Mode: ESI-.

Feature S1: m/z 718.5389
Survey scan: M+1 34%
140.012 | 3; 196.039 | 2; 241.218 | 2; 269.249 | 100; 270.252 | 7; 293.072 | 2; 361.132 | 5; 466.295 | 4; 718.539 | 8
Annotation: Level 3: PE 17:0_17:0 | C39H78NO8P | [M-H]-. tR 908 s. Collision energy 30.

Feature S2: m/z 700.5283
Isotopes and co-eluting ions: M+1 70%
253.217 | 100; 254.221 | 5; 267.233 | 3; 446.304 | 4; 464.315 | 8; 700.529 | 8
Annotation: Likely formula C39H76NO7P ([M-H]-, ion C39H75NO7P-). Class: Glycerophospholipids. tR 908 s. Collision energy 30.

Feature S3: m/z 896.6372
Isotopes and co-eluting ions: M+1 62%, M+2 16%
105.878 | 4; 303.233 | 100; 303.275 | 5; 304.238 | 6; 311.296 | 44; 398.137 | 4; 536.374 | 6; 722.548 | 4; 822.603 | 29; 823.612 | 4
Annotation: Peaks explained: 311.296 C20H39O2-, 303.233 C20H31O2-. Level 3: PC 20:0_20:4 | C48H88NO8P | [M+CH3COO]-. tR 909 s. Collision energy 30.

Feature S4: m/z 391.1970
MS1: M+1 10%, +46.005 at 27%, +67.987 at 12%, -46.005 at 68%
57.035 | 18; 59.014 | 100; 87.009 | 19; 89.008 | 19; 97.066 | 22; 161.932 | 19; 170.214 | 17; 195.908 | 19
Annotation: Ion formula C18H31O9-; adduct and structure open. tR 910 s. Collision energy 30.

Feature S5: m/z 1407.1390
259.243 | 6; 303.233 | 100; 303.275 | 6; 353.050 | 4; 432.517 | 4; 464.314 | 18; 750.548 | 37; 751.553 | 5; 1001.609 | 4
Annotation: Unknown. tR 913 s. Collision energy 30.

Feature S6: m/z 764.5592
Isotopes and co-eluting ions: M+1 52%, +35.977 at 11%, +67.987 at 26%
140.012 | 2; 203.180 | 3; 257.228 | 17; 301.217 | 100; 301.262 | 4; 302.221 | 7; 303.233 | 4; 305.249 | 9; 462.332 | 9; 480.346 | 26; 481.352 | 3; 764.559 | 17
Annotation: Ion formula probably C44H79NO7P-. tR 915 s. Collision energy 30.

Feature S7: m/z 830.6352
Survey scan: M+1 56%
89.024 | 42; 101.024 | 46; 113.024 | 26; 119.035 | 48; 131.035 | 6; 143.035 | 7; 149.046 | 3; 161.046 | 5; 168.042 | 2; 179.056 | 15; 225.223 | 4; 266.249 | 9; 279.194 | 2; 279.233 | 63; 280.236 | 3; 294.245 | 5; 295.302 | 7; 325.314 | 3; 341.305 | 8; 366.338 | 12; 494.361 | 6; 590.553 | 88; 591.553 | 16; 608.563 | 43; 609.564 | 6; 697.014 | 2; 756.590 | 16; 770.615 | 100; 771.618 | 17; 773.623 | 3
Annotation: Likely formula C44H85NO9 ([M+CH3COO]-, ion C46H88NO11-). Class: Fatty Acyls. tR 917 s. Collision energy 30.

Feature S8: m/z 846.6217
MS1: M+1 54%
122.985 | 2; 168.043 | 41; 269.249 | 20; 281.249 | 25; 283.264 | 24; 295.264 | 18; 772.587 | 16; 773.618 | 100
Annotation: Fragments are those of a phosphatidylcholine. Mass fits PC 36:1, C44H86NO8P, as [M+CH3COO]-. tR 919 s. Collision energy 30.

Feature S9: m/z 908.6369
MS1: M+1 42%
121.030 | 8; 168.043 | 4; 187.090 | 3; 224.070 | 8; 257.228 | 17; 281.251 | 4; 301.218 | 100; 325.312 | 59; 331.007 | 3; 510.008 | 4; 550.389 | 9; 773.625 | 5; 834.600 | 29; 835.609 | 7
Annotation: Fragment formulas: 834.600 C48H85NO8P-, 325.312 C21H41O2-, 301.218 C20H29O2-. Head-group and chain ions give phosphatidylcholine: PC 20:5_21:0, C49H88NO8P, [M+CH3COO]-. tR 921 s. Collision energy 30.

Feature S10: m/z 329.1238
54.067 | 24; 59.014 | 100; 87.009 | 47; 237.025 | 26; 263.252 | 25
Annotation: Ion formula C15H21O8-; adduct and structure open. tR 921 s. Collision energy 30.

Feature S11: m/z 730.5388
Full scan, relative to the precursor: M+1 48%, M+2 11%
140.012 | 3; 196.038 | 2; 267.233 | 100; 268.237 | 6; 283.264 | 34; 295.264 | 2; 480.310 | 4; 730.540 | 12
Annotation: phosphatidylethanolamine; PE 17:1_18:0; C40H78NO8P; [M-H]-. tR 922 s. Collision energy 30.

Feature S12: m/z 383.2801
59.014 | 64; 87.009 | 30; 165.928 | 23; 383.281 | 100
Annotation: Fragment formulas: 87.009 C3H3O3-, 59.014 C2H3O2-. Ion formula C22H39O5-; adduct and structure open. tR 923 s. Collision energy 30.

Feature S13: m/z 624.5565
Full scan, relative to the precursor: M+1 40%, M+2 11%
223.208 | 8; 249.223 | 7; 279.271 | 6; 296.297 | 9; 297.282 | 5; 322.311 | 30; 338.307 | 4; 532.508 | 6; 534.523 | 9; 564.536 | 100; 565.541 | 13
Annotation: Likely formula C36H71NO3 ([M+CH3COO]-, ion C38H74NO5-). Class: Sphingolipids. tR 924 s. Collision energy 30.

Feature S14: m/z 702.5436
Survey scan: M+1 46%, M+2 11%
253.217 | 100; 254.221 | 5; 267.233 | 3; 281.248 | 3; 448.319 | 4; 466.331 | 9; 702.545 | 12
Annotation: Ion formula C39H77NO7P-; adduct and structure open. Class: Glycerophospholipids. tR 926 s. Collision energy 30.

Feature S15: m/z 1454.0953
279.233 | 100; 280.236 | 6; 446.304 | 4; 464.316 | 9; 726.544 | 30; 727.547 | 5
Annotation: Ion formula C82H155N2O14P2-; adduct and structure open. Class: Glycerophospholipids. This ion alone may not settle the call. tR 928 s. Collision energy 30.

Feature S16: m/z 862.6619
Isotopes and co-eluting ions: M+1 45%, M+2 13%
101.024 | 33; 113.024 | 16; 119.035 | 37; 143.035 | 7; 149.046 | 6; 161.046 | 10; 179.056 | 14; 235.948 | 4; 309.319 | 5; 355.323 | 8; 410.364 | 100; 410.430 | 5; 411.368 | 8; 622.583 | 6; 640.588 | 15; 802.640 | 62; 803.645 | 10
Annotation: Likely formula C45H89NO10 ([M+CH3COO]-, ion C47H92NO12-). Class: Fatty Acyls. tR 930 s. Collision energy 30.

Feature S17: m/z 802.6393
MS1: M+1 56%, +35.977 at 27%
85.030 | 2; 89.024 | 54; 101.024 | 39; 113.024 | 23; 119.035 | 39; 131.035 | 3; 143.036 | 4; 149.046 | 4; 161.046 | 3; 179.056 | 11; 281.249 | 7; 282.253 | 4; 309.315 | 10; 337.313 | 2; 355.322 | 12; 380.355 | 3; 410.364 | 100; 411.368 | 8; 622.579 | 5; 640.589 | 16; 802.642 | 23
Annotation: [M-H]- of HexCer 39:0;O4, C45H89NO10. tR 932 s. Collision energy 30.

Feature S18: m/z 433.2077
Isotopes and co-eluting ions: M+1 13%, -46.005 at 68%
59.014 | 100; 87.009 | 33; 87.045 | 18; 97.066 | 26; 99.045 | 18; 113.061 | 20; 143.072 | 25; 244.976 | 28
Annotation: Ion formula probably C20H33O10-. This ion alone may not settle the call. tR 934 s. Collision energy 30.

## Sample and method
Source: Caenorhabditis elegans
Mass spectrometer: Thermo Orbitrap ID-X Tribrid
Medium: NGM plates with OP50, 51 mM NaCl
Material: whole worms (day 1 adults)
Method: negative mode lipidomics, C18
Time: day 1 adult
Genotype: wild type
Run details: sample source: C.Elegans tissue
Project: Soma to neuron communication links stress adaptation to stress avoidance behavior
